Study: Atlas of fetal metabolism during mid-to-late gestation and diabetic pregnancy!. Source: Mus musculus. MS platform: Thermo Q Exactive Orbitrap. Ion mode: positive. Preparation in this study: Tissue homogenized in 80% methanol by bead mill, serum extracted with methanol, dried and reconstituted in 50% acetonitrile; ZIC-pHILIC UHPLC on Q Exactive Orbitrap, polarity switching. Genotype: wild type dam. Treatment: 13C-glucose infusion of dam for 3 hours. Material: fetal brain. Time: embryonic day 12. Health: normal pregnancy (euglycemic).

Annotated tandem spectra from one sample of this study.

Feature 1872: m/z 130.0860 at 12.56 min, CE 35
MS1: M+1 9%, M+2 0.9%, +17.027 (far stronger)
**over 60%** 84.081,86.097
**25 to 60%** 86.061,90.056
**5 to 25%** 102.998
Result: Composition C6H12NO2+; not identified further. (p = 0.99)

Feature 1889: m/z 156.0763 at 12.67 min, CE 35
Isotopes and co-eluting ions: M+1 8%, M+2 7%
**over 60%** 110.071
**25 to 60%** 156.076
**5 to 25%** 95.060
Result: [M+H]+ of C6H9N3O2: histidine, NC(Cc1c[nH]cn1)C(=O)O. (p = 0.90).
Candidates for C6H9N3O2 [M+H]+, with the chance of each: histidine, NC(Cc1c[nH]cn1)C(=O)O: 0.90 | something else: 0.10

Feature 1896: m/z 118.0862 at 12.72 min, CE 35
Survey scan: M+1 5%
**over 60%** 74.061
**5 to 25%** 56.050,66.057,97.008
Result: Composition C5H12NO2+; not identified further. (p = 0.90)

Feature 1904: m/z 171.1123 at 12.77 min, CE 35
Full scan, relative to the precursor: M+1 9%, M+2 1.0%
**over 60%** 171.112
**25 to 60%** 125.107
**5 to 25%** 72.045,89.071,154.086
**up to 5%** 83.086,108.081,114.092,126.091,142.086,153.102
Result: Fragment formulas: 125.107 C7H13N2+, 89.071 C3H9N2O+. Composition C8H15N2O2+; not identified further. (p = 0.99).
Candidates for C8H14N2O2 [M+H]+, with the chance of each: 1,5-diazecane-2,6-dione, O=C1CCCCNC(=O)CCN1: 0.10 | something else: 0.90

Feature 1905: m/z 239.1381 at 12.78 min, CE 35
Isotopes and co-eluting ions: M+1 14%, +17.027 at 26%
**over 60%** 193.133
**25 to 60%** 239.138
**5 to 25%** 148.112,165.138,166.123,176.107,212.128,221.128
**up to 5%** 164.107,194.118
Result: Composition C12H19N2O3+; not identified further. (p = 0.98).
Candidates for C12H18N2O3 [M+H]+, with the chance of each: O=C(O)C1C2CNCC(C2)C2CCCC(=O)N21: 0.04 | 2-amino-6-(2-formyl-5-methylpyrrol-1-yl)hexanoic acid, Cc1ccc(C=O)n1CCCCC(N)C(=O)O (in silico): 0.04 | O=C(O)C1CC2(CN1)CC1(CCCC1)NC2=O: 0.03 | something else: 0.89
